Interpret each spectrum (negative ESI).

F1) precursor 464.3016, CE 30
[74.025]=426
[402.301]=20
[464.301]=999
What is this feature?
The ion is C26H42NO6-. RT = 691 s.
Peak formulas, by exact mass: m/z 74.025 C2H4NO2-; m/z 402.301 C25H40NO3- (CH2O3 lost); m/z 464.301 C26H42NO6- (precursor)

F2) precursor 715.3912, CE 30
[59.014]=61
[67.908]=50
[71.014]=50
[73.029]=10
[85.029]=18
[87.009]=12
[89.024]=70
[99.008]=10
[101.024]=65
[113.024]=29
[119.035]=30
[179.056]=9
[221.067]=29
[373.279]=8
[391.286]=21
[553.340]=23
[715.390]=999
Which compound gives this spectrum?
Ion C36H59O14-, likely [M-H]- of C36H60O14; structure open. RT = 694 s.
Possible structures for C36H60O14 [M-H]- (probability): CC(CCC(=O)O)C1CCC2C3C(O)CC4CC(OC5OC(CO)C(OC6OC(CO)C(O)C(O)C6O)C(O)C5O)CCC4(C)C3CCC12C (in silico), p=0.11; CC(CCC(=O)O)C1CCC2C3C(OC4OC(CO)C(O)C(O)C4O)CC4CCCCC4(C)C3CC(OC3OC(CO)C(O)C(O)C3O)C12C, p=0.05; CC(CCC(=O)O)C1CCC2C3CCC4CC(OC5OC(CO)C(O)C(O)C5OC5OC(CO)C(O)C(O)C5O)CCC4(C)C3CC(O)C12C (in silico), p=0.03; not listed, p=0.81
Peak formulas, by exact mass: m/z 59.014 C2H3O2-; m/z 71.014 C3H3O2-; m/z 73.029 C3H5O2-; m/z 85.029 C4H5O2-; m/z 87.009 C3H3O3-; m/z 89.024 C3H5O3-; m/z 99.008 C4H3O3-; m/z 101.024 C4H5O3-; m/z 113.024 C5H5O3-; m/z 119.035 C4H7O4-; m/z 179.056 C6H11O6-; m/z 221.067 C8H13O7-; m/z 391.286 C24H39O4-; m/z 553.340 C30H49O9-; m/z 715.390 C36H59O14- (precursor)

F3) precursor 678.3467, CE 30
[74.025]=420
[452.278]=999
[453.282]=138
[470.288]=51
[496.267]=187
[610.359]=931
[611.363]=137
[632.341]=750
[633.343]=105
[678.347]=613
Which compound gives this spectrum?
The ion is C33H53NNaO12-. Another ion of the same compound would help confirm this. RT = 687 s.
Peak formulas, by exact mass: m/z 74.025 C2H4NO2-; m/z 452.278 C26H39NNaO4-; m/z 470.288 C26H41NNaO5-; m/z 496.267 C27H39NNaO6-; m/z 632.341 C32H51NNaO10- (CH2O2 lost); m/z 678.347 C33H53NNaO12- (precursor)

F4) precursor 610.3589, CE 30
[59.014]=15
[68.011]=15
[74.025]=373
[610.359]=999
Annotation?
Ion C32H52NO10-, likely [M-H]- of C32H53NO10; structure open. Class: Steroids and steroid derivatives. RT = 695 s.
Possible structures for C32H53NO10 [M-H]- (probability): CC(CCC(=O)NCC(=O)O)C1CCC2C3CCC4CC(OC5OC(CO)C(O)C(O)C5O)CCC4(C)C3CC(O)C12C, p=0.29; CC(CCC(=O)NCC(=O)O)C1CCC2C3C(O)CC4CC(OC5OC(CO)C(O)C(O)C5O)CCC4(C)C3CCC12C (in silico), p=0.07; not listed, p=0.64
Peak formulas, by exact mass: m/z 59.014 C2H3O2-; m/z 74.025 C2H4NO2-; m/z 610.359 C32H52NO10- (precursor)

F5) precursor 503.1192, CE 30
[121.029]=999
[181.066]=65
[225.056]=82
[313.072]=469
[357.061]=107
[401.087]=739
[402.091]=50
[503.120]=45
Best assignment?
The ion is C24H23O12-. RT = 695 s.
Peak formulas, by exact mass: m/z 121.029 C7H5O2-; m/z 181.066 C13H9O-; m/z 225.056 C14H9O3-; m/z 313.072 C17H13O6-; m/z 357.061 C18H13O8-; m/z 401.087 C20H17O9-; m/z 503.120 C24H23O12- (precursor)

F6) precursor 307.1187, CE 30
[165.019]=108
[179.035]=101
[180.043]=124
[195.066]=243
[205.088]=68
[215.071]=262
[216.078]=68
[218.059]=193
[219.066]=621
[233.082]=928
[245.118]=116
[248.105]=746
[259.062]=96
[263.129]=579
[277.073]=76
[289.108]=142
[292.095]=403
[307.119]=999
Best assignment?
The ion is C16H19O6-. RT = 700 s.
Peak formulas, by exact mass: m/z 165.019 C8H5O4-; m/z 179.035 C9H7O4-; m/z 180.043 C9H8O4-•; m/z 195.066 C10H11O4-; m/z 215.071 C13H11O3- (C3H8O3 lost); m/z 218.059 C12H10O4-•; m/z 219.066 C12H11O4- (C4H8O2 lost); m/z 233.082 C13H13O4- (C3H6O2 lost); m/z 245.118 C15H17O3- (CH2O3 lost); m/z 248.105 C14H16O4-•; m/z 263.129 C15H19O4- (CO2 lost); m/z 277.073 C14H13O6- (C2H6 lost); m/z 289.108 C16H17O5- (H2O lost); m/z 292.095 C15H16O6-•; m/z 307.119 C16H19O6- (precursor)

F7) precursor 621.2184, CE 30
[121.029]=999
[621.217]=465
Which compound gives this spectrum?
No confident match or formula. RT = 700 s

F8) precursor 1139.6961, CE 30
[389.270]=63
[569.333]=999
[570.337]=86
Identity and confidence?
Unassigned. RT = 691 s

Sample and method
Instrument: Thermo Scientific Q Exactive Plus
